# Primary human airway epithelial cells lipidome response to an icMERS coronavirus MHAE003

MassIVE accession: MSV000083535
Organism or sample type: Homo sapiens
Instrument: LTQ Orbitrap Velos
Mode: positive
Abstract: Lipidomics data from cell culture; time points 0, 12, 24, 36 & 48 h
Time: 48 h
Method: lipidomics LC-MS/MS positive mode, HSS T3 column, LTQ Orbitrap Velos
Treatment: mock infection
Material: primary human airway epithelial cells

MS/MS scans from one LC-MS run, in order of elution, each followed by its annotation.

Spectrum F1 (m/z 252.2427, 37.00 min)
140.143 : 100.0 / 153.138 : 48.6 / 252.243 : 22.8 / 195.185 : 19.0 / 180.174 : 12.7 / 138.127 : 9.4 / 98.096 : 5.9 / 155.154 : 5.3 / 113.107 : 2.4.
C15H30N3+; most likely C15H29N3 as [M+H]+. No structure assigned.
Annotated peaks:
  98.096 C6H12N+ (loss of C9H18N2)
  138.127 C9H16N+ (loss of C6H14N2)
  140.143 C9H18N+ (loss of C6H12N2)
  153.138 C9H17N2+ (loss of C6H13N)
  155.154 C9H19N2+ (loss of C6H11N)
  180.174 C12H22N+ (loss of C3H8N2)
  195.185 C12H23N2+ (loss of C3H7N)
  252.243 precursor

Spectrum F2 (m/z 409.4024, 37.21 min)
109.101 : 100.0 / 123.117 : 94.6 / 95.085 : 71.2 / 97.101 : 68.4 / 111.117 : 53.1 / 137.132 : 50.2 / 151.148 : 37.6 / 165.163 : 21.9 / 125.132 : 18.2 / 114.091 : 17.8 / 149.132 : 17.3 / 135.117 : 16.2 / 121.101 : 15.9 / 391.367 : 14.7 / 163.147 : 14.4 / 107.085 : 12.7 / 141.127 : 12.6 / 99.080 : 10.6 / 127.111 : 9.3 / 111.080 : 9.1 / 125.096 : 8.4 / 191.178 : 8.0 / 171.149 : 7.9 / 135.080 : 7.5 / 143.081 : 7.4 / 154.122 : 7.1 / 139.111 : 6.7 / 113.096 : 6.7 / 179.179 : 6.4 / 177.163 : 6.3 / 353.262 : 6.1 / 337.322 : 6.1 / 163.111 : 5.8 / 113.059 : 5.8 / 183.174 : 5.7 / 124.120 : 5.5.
C27H53O2+; most likely C27H52O2 as [M+H]+. No structure assigned.
Annotated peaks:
  95.085 C7H11+
  97.101 C7H13+
  99.080 C6H11O+
  107.085 C8H11+
  109.101 C8H13+
  111.080 C7H11O+
  111.117 C8H15+
  113.059 C6H9O2+
  113.096 C7H13O+
  121.101 C9H13+
  123.117 C9H15+
  125.096 C8H13O+
  125.132 C9H17+
  127.111 C8H15O+
  135.117 C10H15+
  137.132 C10H17+
  139.111 C9H15O+
  141.127 C9H17O+
  149.132 C11H17+
  151.148 C11H19+
  163.147 C12H19+
  165.163 C12H21+
  177.163 C13H21+
  179.179 C13H23+
  183.174 C12H23O+
  191.178 C14H23+

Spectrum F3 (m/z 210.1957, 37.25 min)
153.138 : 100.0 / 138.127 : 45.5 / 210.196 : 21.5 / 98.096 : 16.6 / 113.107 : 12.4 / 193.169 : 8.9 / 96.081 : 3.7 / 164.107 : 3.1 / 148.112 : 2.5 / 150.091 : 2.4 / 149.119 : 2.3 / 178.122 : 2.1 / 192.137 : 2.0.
C12H24N3+; most likely C12H23N3 as [M+H]+. No structure assigned.
Annotated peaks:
  98.096 C6H12N+ (loss of C6H12N2)
  113.107 C6H13N2+ (loss of C6H11N)
  138.127 C9H16N+ (loss of C3H8N2)
  153.138 C9H17N2+ (loss of C3H7N)
  193.169 C12H21N2+ (loss of NH3)
  210.196 precursor

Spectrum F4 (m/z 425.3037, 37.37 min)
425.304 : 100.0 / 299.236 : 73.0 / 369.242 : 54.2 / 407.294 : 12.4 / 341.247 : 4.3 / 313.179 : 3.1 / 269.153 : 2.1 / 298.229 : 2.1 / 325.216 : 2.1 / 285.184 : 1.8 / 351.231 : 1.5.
The ion is C28H41O3+.
Annotated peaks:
  299.236 C21H31O+ (loss of C7H10O2)
  313.179 C20H25O3+ (loss of C8H16)
  341.247 C23H33O2+ (loss of C5H8O)
  369.242 C24H33O3+ (loss of C4H8)
  407.294 C28H39O2+ (loss of H2O)
  425.304 precursor

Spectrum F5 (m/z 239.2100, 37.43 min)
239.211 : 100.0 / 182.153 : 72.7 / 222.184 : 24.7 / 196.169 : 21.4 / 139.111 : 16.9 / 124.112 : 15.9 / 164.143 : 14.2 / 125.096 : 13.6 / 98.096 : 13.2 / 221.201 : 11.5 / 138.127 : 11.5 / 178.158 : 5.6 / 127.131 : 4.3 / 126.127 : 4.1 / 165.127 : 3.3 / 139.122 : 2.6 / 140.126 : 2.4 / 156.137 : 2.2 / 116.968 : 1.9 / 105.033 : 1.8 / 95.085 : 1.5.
C14H27N2O+; most likely C14H26N2O as [M+H]+. No structure assigned.
Annotated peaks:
  98.096 C6H12N+ (loss of C8H15NO)
  124.112 C8H14N+ (loss of C6H13NO)
  125.096 C8H13O+ (loss of C6H14N2)
  126.127 C8H16N+ (loss of C6H11NO)
  138.127 C9H16N+ (loss of C5H11NO)
  139.111 C9H15O+ (loss of C5H12N2)
  164.143 C11H18N+ (loss of C3H9NO)
  165.127 C11H17O+ (loss of C3H10N2)
  178.158 C12H20N+ (loss of C2H7NO)
  182.153 C11H20NO+ (loss of C3H7N)
  196.169 C12H22NO+ (loss of C2H5N)
  221.201 C14H25N2+ (loss of H2O)
  222.184 C14H24NO+ (loss of NH3)
  239.211 precursor

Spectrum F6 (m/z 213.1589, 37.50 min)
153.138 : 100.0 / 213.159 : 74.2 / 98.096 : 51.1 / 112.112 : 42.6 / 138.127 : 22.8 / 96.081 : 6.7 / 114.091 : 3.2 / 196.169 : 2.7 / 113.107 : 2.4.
C11H21N2O2+; most likely C11H20N2O2 as [M+H]+. No structure assigned.
Annotated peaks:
  96.081 C6H10N+ (loss of C5H11NO2)
  98.096 C6H12N+ (loss of C5H9NO2)
  112.112 C7H14N+ (loss of C4H7NO2)
  138.127 C9H16N+ (loss of C2H5NO2)
  153.138 C9H17N2+ (loss of C2H4O2)
  213.159 precursor

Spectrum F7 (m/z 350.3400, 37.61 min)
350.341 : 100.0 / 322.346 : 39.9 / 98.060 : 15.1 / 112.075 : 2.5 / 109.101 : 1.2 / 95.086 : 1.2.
The ion is C23H44NO+. This ion alone may not settle the call.
Annotated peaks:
  98.060 C5H8NO+
  112.075 C6H10NO+
  322.346 C22H44N+ (loss of CO)
  350.341 precursor

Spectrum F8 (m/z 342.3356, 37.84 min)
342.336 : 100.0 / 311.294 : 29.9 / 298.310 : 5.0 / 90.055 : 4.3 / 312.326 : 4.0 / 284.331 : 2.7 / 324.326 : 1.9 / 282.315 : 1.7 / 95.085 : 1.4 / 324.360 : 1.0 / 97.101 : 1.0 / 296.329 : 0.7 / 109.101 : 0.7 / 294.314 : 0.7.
The ion is C21H44NO2+.
Annotated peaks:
  90.055 C3H8NO2+
  95.085 C7H11+
  282.315 C19H40N+ (loss of C2H4O2)
  284.331 C19H42N+ (loss of C2H2O2)
  298.310 C19H40NO+ (loss of C2H4O)
  311.294 C20H39O2+ (loss of CH5N)
  312.326 C20H42NO+ (loss of CH2O)
  324.326 C21H42NO+ (loss of H2O)
  342.336 precursor

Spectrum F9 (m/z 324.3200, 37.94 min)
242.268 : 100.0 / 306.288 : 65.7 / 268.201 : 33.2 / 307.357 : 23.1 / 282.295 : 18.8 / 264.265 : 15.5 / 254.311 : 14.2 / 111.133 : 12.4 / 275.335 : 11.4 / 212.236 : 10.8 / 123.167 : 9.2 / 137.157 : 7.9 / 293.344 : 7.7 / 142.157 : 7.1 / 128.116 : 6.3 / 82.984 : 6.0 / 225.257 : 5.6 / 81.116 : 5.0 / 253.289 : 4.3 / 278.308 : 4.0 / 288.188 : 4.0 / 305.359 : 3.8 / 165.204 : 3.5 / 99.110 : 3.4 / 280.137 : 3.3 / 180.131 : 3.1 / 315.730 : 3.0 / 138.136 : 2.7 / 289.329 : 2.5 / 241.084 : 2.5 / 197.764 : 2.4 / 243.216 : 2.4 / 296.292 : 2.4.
Unassigned.

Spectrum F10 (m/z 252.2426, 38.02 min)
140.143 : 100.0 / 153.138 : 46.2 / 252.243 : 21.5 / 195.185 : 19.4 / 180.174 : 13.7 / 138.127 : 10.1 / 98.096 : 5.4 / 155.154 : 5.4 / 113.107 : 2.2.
C15H30N3+; most likely C15H29N3 as [M+H]+. No structure assigned.
Annotated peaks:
  98.096 C6H12N+ (loss of C9H18N2)
  138.127 C9H16N+ (loss of C6H14N2)
  140.143 C9H18N+ (loss of C6H12N2)
  153.138 C9H17N2+ (loss of C6H13N)
  155.154 C9H19N2+ (loss of C6H11N)
  180.174 C12H22N+ (loss of C3H8N2)
  195.185 C12H23N2+ (loss of C3H7N)
  252.243 precursor

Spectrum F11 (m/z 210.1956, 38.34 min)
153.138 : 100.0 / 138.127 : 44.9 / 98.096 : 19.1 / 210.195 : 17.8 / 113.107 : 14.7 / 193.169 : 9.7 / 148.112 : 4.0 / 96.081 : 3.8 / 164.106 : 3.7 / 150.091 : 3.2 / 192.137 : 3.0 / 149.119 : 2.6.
C12H24N3+; most likely C12H23N3 as [M+H]+. No structure assigned.
Annotated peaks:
  98.096 C6H12N+ (loss of C6H12N2)
  113.107 C6H13N2+ (loss of C6H11N)
  138.127 C9H16N+ (loss of C3H8N2)
  153.138 C9H17N2+ (loss of C3H7N)
  193.169 C12H21N2+ (loss of NH3)
  210.195 precursor

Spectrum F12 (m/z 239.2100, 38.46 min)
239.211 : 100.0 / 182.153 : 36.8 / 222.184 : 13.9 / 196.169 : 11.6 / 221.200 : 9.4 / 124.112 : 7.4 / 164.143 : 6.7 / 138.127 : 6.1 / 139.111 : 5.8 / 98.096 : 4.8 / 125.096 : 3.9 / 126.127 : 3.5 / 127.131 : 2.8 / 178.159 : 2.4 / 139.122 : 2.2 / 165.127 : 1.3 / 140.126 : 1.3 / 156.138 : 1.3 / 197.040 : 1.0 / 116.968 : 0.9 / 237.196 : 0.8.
C14H27N2O+; most likely C14H26N2O as [M+H]+. No structure assigned.
Annotated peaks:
  98.096 C6H12N+ (loss of C8H15NO)
  124.112 C8H14N+ (loss of C6H13NO)
  125.096 C8H13O+ (loss of C6H14N2)
  126.127 C8H16N+ (loss of C6H11NO)
  138.127 C9H16N+ (loss of C5H11NO)
  139.111 C9H15O+ (loss of C5H12N2)
  139.122 C8H15N2+ (loss of C6H12O)
  164.143 C11H18N+ (loss of C3H9NO)
  178.159 C12H20N+ (loss of C2H7NO)
  182.153 C11H20NO+ (loss of C3H7N)
  196.169 C12H22NO+ (loss of C2H5N)
  221.200 C14H25N2+ (loss of H2O)
  222.184 C14H24NO+ (loss of NH3)
  239.211 precursor

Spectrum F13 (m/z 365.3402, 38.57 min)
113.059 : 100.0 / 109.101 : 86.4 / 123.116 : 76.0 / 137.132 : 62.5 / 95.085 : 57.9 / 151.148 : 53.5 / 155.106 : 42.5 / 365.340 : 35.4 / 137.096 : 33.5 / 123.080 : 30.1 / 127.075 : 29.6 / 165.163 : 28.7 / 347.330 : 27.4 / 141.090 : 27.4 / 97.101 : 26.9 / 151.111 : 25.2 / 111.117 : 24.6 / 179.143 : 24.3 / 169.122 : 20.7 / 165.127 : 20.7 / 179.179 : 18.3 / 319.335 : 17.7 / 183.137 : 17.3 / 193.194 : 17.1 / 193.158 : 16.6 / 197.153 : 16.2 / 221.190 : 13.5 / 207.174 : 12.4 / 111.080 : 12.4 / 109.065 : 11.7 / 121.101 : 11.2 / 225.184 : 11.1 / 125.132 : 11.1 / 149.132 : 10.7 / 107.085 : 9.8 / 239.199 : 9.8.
The ion is C24H45O2+.
Annotated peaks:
  95.085 C7H11+
  97.101 C7H13+
  107.085 C8H11+
  109.065 C7H9O+
  109.101 C8H13+
  111.080 C7H11O+
  111.117 C8H15+
  113.059 C6H9O2+
  121.101 C9H13+
  123.080 C8H11O+
  123.116 C9H15+
  125.132 C9H17+
  127.075 C7H11O2+
  137.096 C9H13O+
  137.132 C10H17+
  141.090 C8H13O2+
  149.132 C11H17+
  151.111 C10H15O+
  151.148 C11H19+
  155.106 C9H15O2+
  165.127 C11H17O+
  165.163 C12H21+
  169.122 C10H17O2+ (loss of C14H28)
  179.143 C12H19O+ (loss of C12H26O)
  179.179 C13H23+ (loss of C11H22O2)
  183.137 C11H19O2+ (loss of C13H26)
  193.158 C13H21O+ (loss of C11H24O)
  193.194 C14H25+ (loss of C10H20O2)
  197.153 C12H21O2+ (loss of C12H24)
  207.174 C14H23O+ (loss of C10H22O)
  221.190 C15H25O+ (loss of C9H20O)
  225.184 C14H25O2+ (loss of C10H20)
  239.199 C15H27O2+ (loss of C9H18)
  319.335 C23H43+ (loss of CH2O2)
  347.330 C24H43O+ (loss of H2O)
  365.340 precursor

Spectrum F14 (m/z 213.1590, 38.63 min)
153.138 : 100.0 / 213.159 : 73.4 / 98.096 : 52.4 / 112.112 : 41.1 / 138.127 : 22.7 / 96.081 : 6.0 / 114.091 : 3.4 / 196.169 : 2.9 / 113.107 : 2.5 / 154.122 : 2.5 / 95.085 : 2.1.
C11H21N2O2+; most likely C11H20N2O2 as [M+H]+. No structure assigned.
Annotated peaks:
  96.081 C6H10N+ (loss of C5H11NO2)
  98.096 C6H12N+ (loss of C5H9NO2)
  112.112 C7H14N+ (loss of C4H7NO2)
  138.127 C9H16N+ (loss of C2H5NO2)
  153.138 C9H17N2+ (loss of C2H4O2)
  213.159 precursor

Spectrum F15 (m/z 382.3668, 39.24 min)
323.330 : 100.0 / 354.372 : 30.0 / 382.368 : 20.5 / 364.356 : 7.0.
C24H48NO2+; most likely C24H47NO2 as [M+H]+. No structure assigned.
Annotated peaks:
  323.330 C22H43O+ (loss of C2H5NO)
  354.372 C23H48NO+ (loss of CO)
  364.356 C24H46NO+ (loss of H2O)
  382.368 precursor

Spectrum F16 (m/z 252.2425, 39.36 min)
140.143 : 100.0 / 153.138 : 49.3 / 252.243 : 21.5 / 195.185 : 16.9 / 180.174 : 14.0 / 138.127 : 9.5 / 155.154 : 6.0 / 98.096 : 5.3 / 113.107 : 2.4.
C15H30N3+; most likely C15H29N3 as [M+H]+. No structure assigned.
Annotated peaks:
  98.096 C6H12N+ (loss of C9H18N2)
  138.127 C9H16N+ (loss of C6H14N2)
  140.143 C9H18N+ (loss of C6H12N2)
  153.138 C9H17N2+ (loss of C6H13N)
  155.154 C9H19N2+ (loss of C6H11N)
  180.174 C12H22N+ (loss of C3H8N2)
  195.185 C12H23N2+ (loss of C3H7N)
  252.243 precursor

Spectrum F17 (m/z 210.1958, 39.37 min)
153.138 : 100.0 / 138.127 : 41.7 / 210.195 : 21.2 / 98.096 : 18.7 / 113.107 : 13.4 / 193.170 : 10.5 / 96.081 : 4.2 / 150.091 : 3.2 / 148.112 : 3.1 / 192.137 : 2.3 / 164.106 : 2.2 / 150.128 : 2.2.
C12H24N3+; most likely C12H23N3 as [M+H]+. No structure assigned.
Annotated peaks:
  96.081 C6H10N+ (loss of C6H14N2)
  98.096 C6H12N+ (loss of C6H12N2)
  113.107 C6H13N2+ (loss of C6H11N)
  138.127 C9H16N+ (loss of C3H8N2)
  153.138 C9H17N2+ (loss of C3H7N)
  193.170 C12H21N2+ (loss of NH3)
  210.195 precursor

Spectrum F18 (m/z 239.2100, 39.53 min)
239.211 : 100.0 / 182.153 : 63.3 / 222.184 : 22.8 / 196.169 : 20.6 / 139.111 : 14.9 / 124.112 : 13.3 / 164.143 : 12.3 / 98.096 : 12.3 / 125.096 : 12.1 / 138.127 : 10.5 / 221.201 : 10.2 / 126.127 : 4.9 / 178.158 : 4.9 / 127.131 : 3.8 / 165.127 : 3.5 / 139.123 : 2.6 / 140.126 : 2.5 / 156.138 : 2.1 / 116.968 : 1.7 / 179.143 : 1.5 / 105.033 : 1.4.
C14H27N2O+; most likely C14H26N2O as [M+H]+. No structure assigned.
Annotated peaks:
  98.096 C6H12N+ (loss of C8H15NO)
  124.112 C8H14N+ (loss of C6H13NO)
  125.096 C8H13O+ (loss of C6H14N2)
  126.127 C8H16N+ (loss of C6H11NO)
  138.127 C9H16N+ (loss of C5H11NO)
  139.111 C9H15O+ (loss of C5H12N2)
  139.123 C8H15N2+ (loss of C6H12O)
  164.143 C11H18N+ (loss of C3H9NO)
  165.127 C11H17O+ (loss of C3H10N2)
  178.158 C12H20N+ (loss of C2H7NO)
  182.153 C11H20NO+ (loss of C3H7N)
  196.169 C12H22NO+ (loss of C2H5N)
  221.201 C14H25N2+ (loss of H2O)
  222.184 C14H24NO+ (loss of NH3)
  239.211 precursor
